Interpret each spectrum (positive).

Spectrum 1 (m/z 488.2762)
132.1023 37 C6H14NO2+
143.1188 54 C7H15N2O+
159.0768 87 C6H11N2O3+
171.1142 58 C8H15N2O2+
172.1173 16
173.0931 11 C7H13N2O3+
187.0732 65 C7H11N2O4+
188.0752 10
203.1410 36 C9H19N2O3+
205.0870 12 C12H13O3+
258.1094 33 C10H16N3O5+
286.1418 100 C12H20N3O5+
287.1469 21
329.1838 11 C14H25N4O5+
Result: Likely formula C21H37N5O8 ([M+H]+, ion C21H38N5O8+). Confidence 0.97. tR 3.0 min.
Chance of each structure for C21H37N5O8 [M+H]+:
CC(C)CC(NC(=O)C(C)NC(=O)C(CC(=O)O)NC(=O)C(C)NC(=O)C(N)C(C)C)C(=O)O (in silico) (0.08)
CCC(C)C(NC(=O)C(C)NC(=O)C(CC(=O)O)NC(=O)C(C)NC(=O)C(N)C(C)C)C(=O)O (in silico) (0.03)
something else (0.89)

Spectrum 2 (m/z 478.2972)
109.1009 21 C8H13+
123.1165 20 C9H15+
134.9978 20
161.0204 21
161.1316 29
176.1403 23
257.0923 26
286.0114 21
295.1815 21
337.2757 100 C21H37O3+
338.2766 61
349.1080 20
412.8849 22
432.8415 20
Result: Level 3: LPE 18:2 | C23H44NO7P | [M+H]+. tR 5.9 min.

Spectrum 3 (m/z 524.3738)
104.1070 28 C5H14NO+
105.1077 5
111.0406 4
173.0213 5 C3H10O6P+
184.0746 100 C5H15NO4P+
185.0775 11
195.0072 4
258.1078 5
341.3059 17 C21H41O3+
342.3083 4
354.2992 4
506.3655 5 C26H53NO6P+ (loss of H2O)
507.3676 4
524.3765 10 C26H55NO7P+ precursor
Result: lysophosphatidylcholine; LPC 18:0; C26H54NO7P; [M+H]+. tR 6.8 min.

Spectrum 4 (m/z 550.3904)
104.1069 48 C5H14NO+
105.1087 4
184.0749 100 C5H15NO4P+
185.0764 6
254.0111 3
258.1063 5
367.3244 4
461.2401 6
479.2474 7
504.2769 4
505.2919 4
532.3831 9
533.3759 3
550.3876 20 C28H57NO7P+ precursor
Result: [M+H]+ of LPC 20:1, C28H56NO7P (rule-based lipid annotation). tR 7.0 min.

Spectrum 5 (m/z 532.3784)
104.1072 33 C5H14NO+
146.9805 8
253.0746 3
341.1773 3
386.9783 4
433.4476 3
453.2931 3
471.2848 8
472.2883 4
473.3036 100 C23H47NaO6P+ (loss of C3H9N)
473.3870 3
474.3051 26
475.3079 7
532.3735 11 C26H56NNaO6P+ precursor
Result: Level 3: C26H56NO6P | [M+Na]+ | LPC O-18:0 or isomer. The spectrum gives chain length, not branching or attachment site. (ether lysophosphatidylcholine). tR 7.1 min.

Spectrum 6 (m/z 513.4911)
95.0850 38
107.0897 14
117.0916 17 C6H13O2+
123.1163 12
177.1647 18 C13H21+
187.1806 12
191.1385 17
239.2392 77 C16H31O+
240.2405 14
256.8913 12
257.2486 100 C16H33O2+
258.2513 19
275.2601 42 C16H35O3+
478.3215 16
Result: The ion is C32H65O4+. Confidence 0.90. tR 8.2 min.

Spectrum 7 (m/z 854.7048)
104.1120 9
184.0739 100 C5H15NO4P+
226.9565 11
260.2002 10
295.1951 8
463.2710 9
478.8160 9
491.8197 8
651.7438 8
720.9310 11
783.5748 9
790.5479 8
851.7281 8
852.6782 14
Result: Lipid: PC O-42:3 (C50H96NO7P, [M+H]+). tR 8.6 min.

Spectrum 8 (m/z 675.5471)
123.0469 11
124.9973 12
158.9655 17
184.0746 100 C5H15NO4P+
185.0771 15
200.9525 16
226.9533 10
265.9649 10
270.9825 14
336.9308 26
497.8273 9
531.8120 10
672.4473 9
673.4979 11
Result: sphingomyelin; SM 32:1;O2; C37H75N2O6P; [M+H]+. Sum composition; the individual chains are not resolved. tR 9.5 min.

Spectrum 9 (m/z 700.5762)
184.0760 7
226.9538 29
252.2709 9 C17H34N+
264.2697 100 C18H34N+
265.2726 29
282.2798 11 C18H36NO+
362.9308 7
502.4983 19 C34H64NO+
503.5028 7
504.5166 8 C34H66NO+
520.5079 36
521.5145 15
682.5649 14 C40H76NO7+ (loss of H2O)
683.5695 7
Result: Level 3: HexCer 18:1;O2/16:0 | C40H77NO8 | [M+H]+. Double-bond positions are not determined. tR 9.9 min.

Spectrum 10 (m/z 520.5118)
158.9738 14
164.9433 15
226.9498 15
252.2653 21
253.2816 15
264.2708 100 C18H34N+
265.2757 18
266.2744 14
267.2132 13
281.1452 17
282.2852 30
365.1516 13
455.7668 12
518.5810 14
Result: Cer 18:1;O2/16:0, C34H67NO3, [M+H-H2O]+; ceramide by its class-specific fragments. Double-bond positions are not determined. tR 11.0 min.

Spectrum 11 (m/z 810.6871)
150.1278 100 C10H16N+
151.0820 17
200.9537 18
226.9526 41
264.2703 53 C18H34N+
336.9302 32
401.9405 27
430.9176 28
469.9283 25
472.9102 36
498.9291 19
612.6024 23
631.6547 21
792.6718 22 C48H90NO7+ (loss of H2O)
Result: [M+H]+ of HexCer 18:1;O2/24:1, C48H91NO8 (rule-based lipid annotation). tR 12.9 min.

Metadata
Species: Homo sapiens
MS platform: maXis
Study design: Mucus samples from cystic fibrosis patients (paired lung and sinus), non-CF sinusitis patients and healthy controls were profiled by LC-MS/MS. The design allows comparing sample site (lung vs sinus) within patients.
Preparation in this study: Mucus samples analysed by UPLC-MS/MS on a maXis QTOF instrument.
Material: sinus mucus
Title: CF sinusitis samples
MassIVE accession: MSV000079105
